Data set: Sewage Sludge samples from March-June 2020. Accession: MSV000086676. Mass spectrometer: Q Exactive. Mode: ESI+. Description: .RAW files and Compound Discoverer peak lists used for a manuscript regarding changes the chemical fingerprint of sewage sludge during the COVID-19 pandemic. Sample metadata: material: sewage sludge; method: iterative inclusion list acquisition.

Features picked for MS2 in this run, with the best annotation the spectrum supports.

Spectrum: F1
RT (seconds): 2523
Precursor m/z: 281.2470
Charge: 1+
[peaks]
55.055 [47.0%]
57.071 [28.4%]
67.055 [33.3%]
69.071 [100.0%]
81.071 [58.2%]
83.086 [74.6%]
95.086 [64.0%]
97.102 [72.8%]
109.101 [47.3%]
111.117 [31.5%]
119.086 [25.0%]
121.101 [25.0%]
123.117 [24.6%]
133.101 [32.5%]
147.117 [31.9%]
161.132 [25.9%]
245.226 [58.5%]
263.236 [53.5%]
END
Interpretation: The ion is C18H33O2+. Class: Fatty Acyls. Estimated probability 1.00.
Fragment ions: 55.055 = C4H7+ | 57.071 = C4H9+ | 67.055 = C5H7+ | 69.071 = C5H9+ | 81.071 = C6H9+ | 83.086 = C6H11+ | 95.086 = C7H11+ | 97.102 = C7H13+ | 109.101 = C8H13+ | 111.117 = C8H15+ | 119.086 = C9H11+ | 121.101 = C9H13+ | 123.117 = C9H15+ | 133.101 = C10H13+ | 147.117 = C11H15+

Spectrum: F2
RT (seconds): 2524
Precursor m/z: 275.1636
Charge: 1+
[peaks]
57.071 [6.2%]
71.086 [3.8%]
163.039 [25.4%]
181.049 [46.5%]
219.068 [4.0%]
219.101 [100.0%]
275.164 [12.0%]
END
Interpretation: Not annotated.

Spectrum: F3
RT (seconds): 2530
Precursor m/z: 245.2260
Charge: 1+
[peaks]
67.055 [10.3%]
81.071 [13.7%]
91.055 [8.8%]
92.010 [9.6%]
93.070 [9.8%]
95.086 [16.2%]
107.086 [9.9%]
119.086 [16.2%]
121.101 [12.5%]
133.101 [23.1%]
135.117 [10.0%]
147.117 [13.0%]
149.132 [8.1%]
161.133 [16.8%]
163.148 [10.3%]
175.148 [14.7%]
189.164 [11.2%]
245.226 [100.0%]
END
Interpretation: The ion is C18H29+. Estimated probability 1.00.
Chance of each structure for C18H30O [M+H-H2O]+: 26% octadeca-7,9,12,15-tetraen-6-ol, CCC=CCC=CCC=CC=CC(O)CCCCC | 6% octadeca-3,6,10,12-tetraen-9-ol, CCC=CCC=CCC(O)C=CC=CCCCCC | 4% octadeca-4,6,9,12-tetraen-3-ol, CCCCCC=CCC=CCC=CC=CC(O)CC | 64% something else
Fragment ions: 67.055 = C5H7+ | 81.071 = C6H9+ | 91.055 = C7H7+ | 93.070 = C7H9+ | 95.086 = C7H11+ | 107.086 = C8H11+ | 119.086 = C9H11+ | 121.101 = C9H13+ | 133.101 = C10H13+ | 135.117 = C10H15+ | 147.117 = C11H15+ | 149.132 = C11H17+ | 161.133 = C12H17+ | 163.148 = C12H19+ | 175.148 = C13H19+ | 189.164 = C14H21+ | 245.226 = precursor

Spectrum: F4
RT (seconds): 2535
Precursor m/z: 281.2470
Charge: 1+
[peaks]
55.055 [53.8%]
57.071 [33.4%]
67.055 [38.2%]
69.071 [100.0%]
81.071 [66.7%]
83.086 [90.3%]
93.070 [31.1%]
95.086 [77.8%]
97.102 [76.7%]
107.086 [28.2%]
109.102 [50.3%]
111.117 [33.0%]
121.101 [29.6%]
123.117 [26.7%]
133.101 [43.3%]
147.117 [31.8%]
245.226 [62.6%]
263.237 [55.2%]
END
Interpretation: The ion is C18H33O2+. Class: Fatty Acyls. Estimated probability 1.00.
Fragment ions: 55.055 = C4H7+ | 57.071 = C4H9+ | 67.055 = C5H7+ | 69.071 = C5H9+ | 81.071 = C6H9+ | 83.086 = C6H11+ | 93.070 = C7H9+ | 95.086 = C7H11+ | 97.102 = C7H13+ | 107.086 = C8H11+ | 109.102 = C8H13+ | 111.117 = C8H15+ | 121.101 = C9H13+ | 123.117 = C9H15+ | 133.101 = C10H13+ | 147.117 = C11H15+ | 263.237 = C18H31O+

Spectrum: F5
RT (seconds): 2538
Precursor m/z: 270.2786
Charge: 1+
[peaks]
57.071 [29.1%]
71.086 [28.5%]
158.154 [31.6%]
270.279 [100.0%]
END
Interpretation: C17H36NO+; most likely C17H35NO as [M+H]+. No structure assigned. Estimated probability 0.97.
Chance of each structure for C17H35NO [M+H]+: 24% N,N-bis(2-ethylhexyl)formamide, CCCCC(CC)CN(C=O)CC(CC)CCCC | 6% N,N-dioctylformamide, CCCCCCCCN(C=O)CCCCCCCC | 4% N-octylnonanamide, CCCCCCCCNC(=O)CCCCCCCC | 66% something else
Fragment ions: 57.071 = C4H9+ | 71.086 = C5H11+ | 158.154 = C9H20NO+ | 270.279 = precursor

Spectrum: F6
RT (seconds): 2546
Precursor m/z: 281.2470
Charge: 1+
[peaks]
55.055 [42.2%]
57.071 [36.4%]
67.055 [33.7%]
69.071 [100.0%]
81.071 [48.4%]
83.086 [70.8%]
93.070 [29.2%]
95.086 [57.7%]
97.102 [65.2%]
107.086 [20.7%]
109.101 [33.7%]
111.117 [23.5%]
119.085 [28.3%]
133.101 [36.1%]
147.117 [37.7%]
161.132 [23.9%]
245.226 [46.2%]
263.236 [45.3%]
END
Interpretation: The ion is C18H33O2+. Class: Fatty Acyls. Estimated probability 1.00.
Fragment ions: 55.055 = C4H7+ | 57.071 = C4H9+ | 67.055 = C5H7+ | 69.071 = C5H9+ | 81.071 = C6H9+ | 83.086 = C6H11+ | 93.070 = C7H9+ | 95.086 = C7H11+ | 97.102 = C7H13+ | 107.086 = C8H11+ | 109.101 = C8H13+ | 111.117 = C8H15+ | 119.085 = C9H11+ | 133.101 = C10H13+ | 147.117 = C11H15+

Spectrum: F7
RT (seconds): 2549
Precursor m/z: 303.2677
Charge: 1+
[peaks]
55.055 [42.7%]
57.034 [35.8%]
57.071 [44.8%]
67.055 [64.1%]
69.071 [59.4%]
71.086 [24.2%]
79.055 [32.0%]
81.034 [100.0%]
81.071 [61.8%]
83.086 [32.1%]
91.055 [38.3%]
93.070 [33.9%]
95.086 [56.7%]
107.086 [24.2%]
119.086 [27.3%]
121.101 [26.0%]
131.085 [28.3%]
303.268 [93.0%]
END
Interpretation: The ion is C21H35O+. Estimated probability 1.00.
Chance of each structure for C21H34O [M+H]+: 11% 2-[(8Z,11Z)-heptadeca-8,11-dienyl]furan, CCCCCC=CCC=CCCCCCCCc1ccco1 | 89% something else
Fragment ions: 55.055 = C4H7+ | 57.034 = C3H5O+ | 57.071 = C4H9+ | 67.055 = C5H7+ | 69.071 = C5H9+ | 71.086 = C5H11+ | 79.055 = C6H7+ | 81.034 = C5H5O+ | 81.071 = C6H9+ | 83.086 = C6H11+ | 91.055 = C7H7+ | 93.070 = C7H9+ | 95.086 = C7H11+ | 107.086 = C8H11+ | 119.086 = C9H11+ | 121.101 = C9H13+ | 131.085 = C10H11+ | 303.268 = precursor

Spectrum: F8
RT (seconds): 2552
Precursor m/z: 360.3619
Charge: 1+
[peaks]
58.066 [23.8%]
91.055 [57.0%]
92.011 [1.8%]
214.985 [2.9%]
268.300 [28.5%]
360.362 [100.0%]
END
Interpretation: [M]+ of C25H46N: Cetalkonium, CCCCCCCCCCCCCCCC[N+](C)(C)Cc1ccccc1, or an isomer much like it. Class: Benzene and substituted derivatives. Estimated probability 0.97.
Chance of each structure for C25H46N [M]+: 97% Cetalkonium, CCCCCCCCCCCCCCCC[N+](C)(C)Cc1ccccc1 | 3% something else
Fragment ions: 58.066 = C3H8N+ | 91.055 = C7H7+ | 360.362 = precursor

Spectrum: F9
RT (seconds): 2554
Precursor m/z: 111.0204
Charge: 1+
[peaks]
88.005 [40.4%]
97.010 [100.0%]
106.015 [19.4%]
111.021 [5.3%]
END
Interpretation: No annotation.

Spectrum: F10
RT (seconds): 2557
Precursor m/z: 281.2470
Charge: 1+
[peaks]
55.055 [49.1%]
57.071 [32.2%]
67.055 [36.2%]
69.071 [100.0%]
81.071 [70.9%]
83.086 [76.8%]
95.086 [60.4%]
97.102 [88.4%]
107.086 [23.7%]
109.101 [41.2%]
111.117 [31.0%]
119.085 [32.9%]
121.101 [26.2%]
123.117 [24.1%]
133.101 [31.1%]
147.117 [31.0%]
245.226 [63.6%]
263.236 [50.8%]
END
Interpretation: The ion is C18H33O2+. Class: Fatty Acyls. Estimated probability 1.00.
Fragment ions: 55.055 = C4H7+ | 57.071 = C4H9+ | 67.055 = C5H7+ | 69.071 = C5H9+ | 81.071 = C6H9+ | 83.086 = C6H11+ | 95.086 = C7H11+ | 97.102 = C7H13+ | 107.086 = C8H11+ | 109.101 = C8H13+ | 111.117 = C8H15+ | 119.085 = C9H11+ | 121.101 = C9H13+ | 123.117 = C9H15+ | 133.101 = C10H13+ | 147.117 = C11H15+

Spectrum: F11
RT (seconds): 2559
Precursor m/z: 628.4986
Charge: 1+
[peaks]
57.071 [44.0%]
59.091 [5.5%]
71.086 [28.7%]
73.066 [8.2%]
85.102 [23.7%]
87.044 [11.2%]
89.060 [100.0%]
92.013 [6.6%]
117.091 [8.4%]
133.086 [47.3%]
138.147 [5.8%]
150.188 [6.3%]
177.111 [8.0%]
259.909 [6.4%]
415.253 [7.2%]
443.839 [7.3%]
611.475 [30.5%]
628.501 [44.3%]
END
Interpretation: C32H70NO10+; most likely C32H66O10 as [M+NH4]+. No structure assigned. Class: Organooxygen compounds. Estimated probability 0.95.
Chance of each structure for C32H66O10 [M+NH4]+: 50% CCCCCCCCCCCCCCOCCOCCOCCOCCOCCOCCOCCOCCOCCO | 50% something else
Fragment ions: 57.071 = C4H9+ | 71.086 = C5H11+ | 73.066 = C4H9O+ | 85.102 = C6H13+ | 87.044 = C4H7O2+ | 89.060 = C4H9O2+ | 117.091 = C6H13O2+ | 133.086 = C6H13O3+ | 611.475 = C32H67O10+ | 628.501 = precursor

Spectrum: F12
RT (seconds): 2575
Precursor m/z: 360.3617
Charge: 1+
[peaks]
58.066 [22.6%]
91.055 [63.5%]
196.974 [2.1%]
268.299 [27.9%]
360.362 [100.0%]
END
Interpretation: [M]+ of C25H46N: Cetalkonium, CCCCCCCCCCCCCCCC[N+](C)(C)Cc1ccccc1, or an isomer much like it. Class: Benzene and substituted derivatives. Estimated probability 0.97.
Chance of each structure for C25H46N [M]+: 97% Cetalkonium, CCCCCCCCCCCCCCCC[N+](C)(C)Cc1ccccc1 | 3% something else
Fragment ions: 58.066 = C3H8N+ | 91.055 = C7H7+ | 360.362 = precursor

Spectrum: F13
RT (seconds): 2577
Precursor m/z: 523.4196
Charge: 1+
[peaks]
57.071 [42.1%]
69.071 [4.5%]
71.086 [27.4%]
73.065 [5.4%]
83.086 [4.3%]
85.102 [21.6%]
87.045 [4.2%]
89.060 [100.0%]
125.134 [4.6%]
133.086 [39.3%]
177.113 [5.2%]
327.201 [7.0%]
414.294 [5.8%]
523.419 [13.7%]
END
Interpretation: C28H59O8+; most likely C28H58O8 as [M+H]+. No structure assigned. Class: Organooxygen compounds. Estimated probability 0.98.
Chance of each structure for C28H58O8 [M+H]+: 48% CCCCCCCCCCCCCCOCCOCCOCCOCCOCCOCCOCCO | 3% CCCCCCCCCCCC(C)COCCOCCOCCOCCOCCOCCOCCO (in silico) | 49% something else
Fragment ions: 57.071 = C4H9+ | 69.071 = C5H9+ | 71.086 = C5H11+ | 73.065 = C4H9O+ | 83.086 = C6H11+ | 85.102 = C6H13+ | 87.045 = C4H7O2+ | 125.134 = C9H17+ | 523.419 = precursor

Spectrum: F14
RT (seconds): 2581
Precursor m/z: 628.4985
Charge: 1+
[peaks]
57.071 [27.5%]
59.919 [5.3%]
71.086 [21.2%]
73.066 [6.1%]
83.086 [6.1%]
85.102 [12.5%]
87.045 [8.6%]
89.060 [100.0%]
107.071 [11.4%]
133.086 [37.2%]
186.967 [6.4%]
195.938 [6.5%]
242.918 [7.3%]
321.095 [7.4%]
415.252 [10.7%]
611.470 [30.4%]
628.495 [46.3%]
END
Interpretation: C32H70NO10+; most likely C32H66O10 as [M+NH4]+. No structure assigned. Class: Organooxygen compounds. Estimated probability 0.94.
Chance of each structure for C32H66O10 [M+NH4]+: 50% CCCCCCCCCCCCCCOCCOCCOCCOCCOCCOCCOCCOCCOCCO | 50% something else
Fragment ions: 57.071 = C4H9+ | 71.086 = C5H11+ | 73.066 = C4H9O+ | 83.086 = C6H11+ | 85.102 = C6H13+ | 87.045 = C4H7O2+ | 89.060 = C4H9O2+ | 107.071 = C4H11O3+ | 133.086 = C6H13O3+ | 628.495 = precursor

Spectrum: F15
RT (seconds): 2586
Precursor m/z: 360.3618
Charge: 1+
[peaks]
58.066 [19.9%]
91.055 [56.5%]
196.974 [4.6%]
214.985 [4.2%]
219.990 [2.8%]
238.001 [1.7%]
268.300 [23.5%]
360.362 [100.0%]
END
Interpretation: [M]+ of C25H46N: Cetalkonium, CCCCCCCCCCCCCCCC[N+](C)(C)Cc1ccccc1, or an isomer much like it. Class: Benzene and substituted derivatives. Estimated probability 0.96.
Chance of each structure for C25H46N [M]+: 96% Cetalkonium, CCCCCCCCCCCCCCCC[N+](C)(C)Cc1ccccc1 | 4% something else
Fragment ions: 58.066 = C3H8N+ | 91.055 = C7H7+ | 360.362 = precursor

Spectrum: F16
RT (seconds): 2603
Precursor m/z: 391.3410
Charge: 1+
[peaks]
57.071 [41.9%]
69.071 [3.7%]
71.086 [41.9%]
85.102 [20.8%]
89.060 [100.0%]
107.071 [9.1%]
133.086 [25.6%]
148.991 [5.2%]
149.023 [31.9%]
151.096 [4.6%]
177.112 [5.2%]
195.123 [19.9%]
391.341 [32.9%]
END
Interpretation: C22H47O5+; most likely C22H46O5 as [M+H]+. No structure assigned. Class: Organooxygen compounds. Estimated probability 0.96.
Chance of each structure for C22H46O5 [M+H]+: 46% 2-[2-[2-(2-tetradecoxyethoxy)ethoxy]ethoxy]ethanol, CCCCCCCCCCCCCCOCCOCCOCCOCCO | 54% something else
Fragment ions: 57.071 = C4H9+ | 71.086 = C5H11+ | 85.102 = C6H13+ | 107.071 = C4H11O3+ | 151.096 = C6H15O4+ | 195.123 = C8H19O5+ | 391.341 = precursor

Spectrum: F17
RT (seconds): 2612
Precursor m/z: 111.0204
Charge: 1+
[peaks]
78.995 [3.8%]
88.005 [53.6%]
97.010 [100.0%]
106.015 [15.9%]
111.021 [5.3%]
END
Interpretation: Not annotated.

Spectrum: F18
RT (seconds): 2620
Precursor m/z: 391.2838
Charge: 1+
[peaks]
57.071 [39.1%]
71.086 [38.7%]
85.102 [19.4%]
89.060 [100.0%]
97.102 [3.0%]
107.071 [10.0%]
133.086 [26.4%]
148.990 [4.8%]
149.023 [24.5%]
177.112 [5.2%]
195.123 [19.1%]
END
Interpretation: The ion is C24H39O4+. Estimated probability 0.99.
Fragment ions: 57.071 = C4H9+ | 71.086 = C5H11+ | 85.102 = C6H13+ | 107.071 = C4H11O3+ | 149.023 = C8H5O3+

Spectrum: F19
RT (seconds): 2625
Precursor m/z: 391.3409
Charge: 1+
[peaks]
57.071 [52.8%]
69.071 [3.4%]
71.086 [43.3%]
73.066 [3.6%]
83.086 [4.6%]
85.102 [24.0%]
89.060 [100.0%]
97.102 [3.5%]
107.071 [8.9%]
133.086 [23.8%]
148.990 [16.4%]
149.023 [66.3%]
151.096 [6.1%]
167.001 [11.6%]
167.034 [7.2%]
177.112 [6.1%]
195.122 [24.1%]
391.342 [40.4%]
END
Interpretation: C22H47O5+; most likely C22H46O5 as [M+H]+. No structure assigned. Class: Organooxygen compounds. Estimated probability 0.95.
Chance of each structure for C22H46O5 [M+H]+: 46% 2-[2-[2-(2-tetradecoxyethoxy)ethoxy]ethoxy]ethanol, CCCCCCCCCCCCCCOCCOCCOCCOCCO | 54% something else
Fragment ions: 57.071 = C4H9+ | 71.086 = C5H11+ | 83.086 = C6H11+ | 85.102 = C6H13+ | 107.071 = C4H11O3+ | 151.096 = C6H15O4+ | 195.122 = C8H19O5+ | 391.342 = precursor

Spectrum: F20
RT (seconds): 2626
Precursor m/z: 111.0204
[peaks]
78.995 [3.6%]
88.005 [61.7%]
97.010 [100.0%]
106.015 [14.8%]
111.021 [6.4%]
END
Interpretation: No confident match or formula.

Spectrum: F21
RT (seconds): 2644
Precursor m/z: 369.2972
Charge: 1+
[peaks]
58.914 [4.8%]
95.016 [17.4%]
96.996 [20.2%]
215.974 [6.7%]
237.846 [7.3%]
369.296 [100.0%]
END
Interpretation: Unknown.

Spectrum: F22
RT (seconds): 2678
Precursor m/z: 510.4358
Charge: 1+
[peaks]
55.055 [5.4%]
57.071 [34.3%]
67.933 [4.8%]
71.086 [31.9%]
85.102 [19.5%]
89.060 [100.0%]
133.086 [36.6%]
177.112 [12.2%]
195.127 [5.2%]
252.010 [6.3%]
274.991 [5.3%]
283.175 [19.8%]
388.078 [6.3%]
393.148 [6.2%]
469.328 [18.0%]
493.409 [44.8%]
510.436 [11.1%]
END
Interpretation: C27H60NO7+; most likely C27H56O7 as [M+NH4]+. No structure assigned. Class: Organooxygen compounds. Estimated probability 0.99.
Chance of each structure for C27H56O7 [M+NH4]+: 57% CCCCCCCCCCCCCCCOCCOCCOCCOCCOCCOCCO | 43% something else
Fragment ions: 55.055 = C4H7+ | 57.071 = C4H9+ | 71.086 = C5H11+ | 85.102 = C6H13+ | 510.436 = precursor

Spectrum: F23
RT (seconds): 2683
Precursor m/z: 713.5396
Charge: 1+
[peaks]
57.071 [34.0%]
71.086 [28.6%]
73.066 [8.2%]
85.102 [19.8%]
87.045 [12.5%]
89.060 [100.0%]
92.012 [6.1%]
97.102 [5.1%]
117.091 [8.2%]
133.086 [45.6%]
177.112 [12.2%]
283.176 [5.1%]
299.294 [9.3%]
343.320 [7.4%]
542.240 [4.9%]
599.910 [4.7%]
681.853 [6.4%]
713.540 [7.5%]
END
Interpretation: C37H77O12+; most likely C37H76O12 as [M+H]+. No structure assigned. Class: Organooxygen compounds. Estimated probability 0.92.
Chance of each structure for C37H76O12 [M+H]+: 44% CCCCCCCCCCCCCCCOCCOCCOCCOCCOCCOCCOCCOCCOCCOCCOCCO | 56% something else
Fragment ions: 57.071 = C4H9+ | 71.086 = C5H11+ | 73.066 = C4H9O+ | 85.102 = C6H13+ | 87.045 = C4H7O2+ | 89.060 = C4H9O2+ | 97.102 = C7H13+ | 117.091 = C6H13O2+ | 133.086 = C6H13O3+ | 177.112 = C8H17O4+ | 283.176 = C12H27O7+ | 713.540 = precursor

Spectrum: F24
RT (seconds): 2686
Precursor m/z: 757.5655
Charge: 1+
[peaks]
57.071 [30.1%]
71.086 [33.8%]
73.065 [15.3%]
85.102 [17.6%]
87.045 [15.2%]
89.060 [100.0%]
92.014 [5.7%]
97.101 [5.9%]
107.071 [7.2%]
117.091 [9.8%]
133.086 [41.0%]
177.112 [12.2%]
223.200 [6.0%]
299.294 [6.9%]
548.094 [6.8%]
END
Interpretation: C39H81O13+; most likely C39H80O13 as [M+H]+. No structure assigned. Class: Organooxygen compounds. Estimated probability 0.97.
Chance of each structure for C39H80O13 [M+H]+: 44% CCCCCCCCCCCCCCCOCCOCCOCCOCCOCCOCCOCCOCCOCCOCCOCCOCCO | 56% something else
Fragment ions: 57.071 = C4H9+ | 71.086 = C5H11+ | 73.065 = C4H9O+ | 85.102 = C6H13+ | 87.045 = C4H7O2+ | 89.060 = C4H9O2+ | 97.101 = C7H13+ | 107.071 = C4H11O3+ | 117.091 = C6H13O2+ | 133.086 = C6H13O3+ | 177.112 = C8H17O4+

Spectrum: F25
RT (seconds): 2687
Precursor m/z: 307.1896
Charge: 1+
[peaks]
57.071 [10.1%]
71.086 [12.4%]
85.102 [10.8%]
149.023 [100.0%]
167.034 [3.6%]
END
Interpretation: C18H27O4+; most likely C18H26O4 as [M+H]+. No structure assigned. Class: Benzene and substituted derivatives. Estimated probability 0.99.
Fragment ions: 57.071 = C4H9+ | 71.086 = C5H11+ | 85.102 = C6H13+ | 149.023 = C8H5O3+

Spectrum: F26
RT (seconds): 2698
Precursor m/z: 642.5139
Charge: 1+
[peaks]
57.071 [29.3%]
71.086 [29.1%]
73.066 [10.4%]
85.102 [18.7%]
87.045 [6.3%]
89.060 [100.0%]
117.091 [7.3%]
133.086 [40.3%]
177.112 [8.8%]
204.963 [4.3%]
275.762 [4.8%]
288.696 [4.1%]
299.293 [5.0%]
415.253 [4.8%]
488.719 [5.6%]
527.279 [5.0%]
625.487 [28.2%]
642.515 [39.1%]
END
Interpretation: C33H72NO10+; most likely C33H68O10 as [M+NH4]+. No structure assigned. Class: Organooxygen compounds. Estimated probability 0.95.
Chance of each structure for C33H68O10 [M+NH4]+: 30% CCCCCCCCCCCCCCCOCCOCCOCCOCCOCCOCCOCCOCCOCCO | 70% something else
Fragment ions: 57.071 = C4H9+ | 71.086 = C5H11+ | 73.066 = C4H9O+ | 85.102 = C6H13+ | 87.045 = C4H7O2+ | 89.060 = C4H9O2+ | 117.091 = C6H13O2+ | 133.086 = C6H13O3+ | 177.112 = C8H17O4+ | 642.515 = precursor

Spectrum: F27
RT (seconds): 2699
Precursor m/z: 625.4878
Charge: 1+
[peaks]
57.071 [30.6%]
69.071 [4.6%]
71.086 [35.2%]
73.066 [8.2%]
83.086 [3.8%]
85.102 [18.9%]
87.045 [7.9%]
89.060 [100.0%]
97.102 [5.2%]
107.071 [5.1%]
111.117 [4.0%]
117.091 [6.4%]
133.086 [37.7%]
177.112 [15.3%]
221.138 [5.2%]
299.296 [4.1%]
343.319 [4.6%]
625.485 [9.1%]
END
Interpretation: C33H69O10+; most likely C33H68O10 as [M+H]+. No structure assigned. Class: Organooxygen compounds. Estimated probability 0.99.
Chance of each structure for C33H68O10 [M+H]+: 30% CCCCCCCCCCCCCCCOCCOCCOCCOCCOCCOCCOCCOCCOCCO | 70% something else
Fragment ions: 57.071 = C4H9+ | 69.071 = C5H9+ | 71.086 = C5H11+ | 73.066 = C4H9O+ | 85.102 = C6H13+ | 87.045 = C4H7O2+ | 89.060 = C4H9O2+ | 97.102 = C7H13+ | 107.071 = C4H11O3+ | 111.117 = C8H15+ | 117.091 = C6H13O2+ | 133.086 = C6H13O3+ | 177.112 = C8H17O4+ | 221.138 = C10H21O5+ | 299.296 = C19H39O2+ | 625.485 = precursor

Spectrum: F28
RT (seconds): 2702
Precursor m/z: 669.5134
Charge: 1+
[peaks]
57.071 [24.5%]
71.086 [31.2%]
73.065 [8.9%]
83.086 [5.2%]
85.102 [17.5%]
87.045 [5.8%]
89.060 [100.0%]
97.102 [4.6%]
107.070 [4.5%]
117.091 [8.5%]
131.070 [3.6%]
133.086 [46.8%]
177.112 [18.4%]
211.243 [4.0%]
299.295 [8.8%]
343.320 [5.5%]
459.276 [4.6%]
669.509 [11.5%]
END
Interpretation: C35H73O11+; most likely C35H72O11 as [M+H]+. No structure assigned. Class: Organooxygen compounds. Estimated probability 0.98.
Chance of each structure for C35H72O11 [M+H]+: 44% CCCCCCCCCCCCCCCOCCOCCOCCOCCOCCOCCOCCOCCOCCOCCO | 56% something else
Fragment ions: 57.071 = C4H9+ | 71.086 = C5H11+ | 73.065 = C4H9O+ | 83.086 = C6H11+ | 85.102 = C6H13+ | 87.045 = C4H7O2+ | 89.060 = C4H9O2+ | 97.102 = C7H13+ | 107.070 = C4H11O3+ | 117.091 = C6H13O2+ | 133.086 = C6H13O3+ | 299.295 = C19H39O2+

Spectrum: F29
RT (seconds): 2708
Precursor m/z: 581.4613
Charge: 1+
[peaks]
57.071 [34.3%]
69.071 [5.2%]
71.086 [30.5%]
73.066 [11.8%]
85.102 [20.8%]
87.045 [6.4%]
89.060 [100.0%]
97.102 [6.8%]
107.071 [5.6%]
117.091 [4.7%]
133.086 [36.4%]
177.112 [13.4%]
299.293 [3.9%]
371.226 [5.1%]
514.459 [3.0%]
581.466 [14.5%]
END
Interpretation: C31H65O9+; most likely C31H64O9 as [M+H]+. No structure assigned. Class: Organooxygen compounds. Estimated probability 0.99.
Chance of each structure for C31H64O9 [M+H]+: 46% CCCCCCCCCCCCCCCOCCOCCOCCOCCOCCOCCOCCOCCO | 54% something else
Fragment ions: 57.071 = C4H9+ | 69.071 = C5H9+ | 71.086 = C5H11+ | 73.066 = C4H9O+ | 85.102 = C6H13+ | 87.045 = C4H7O2+ | 97.102 = C7H13+ | 107.071 = C4H11O3+ | 117.091 = C6H13O2+ | 581.466 = precursor
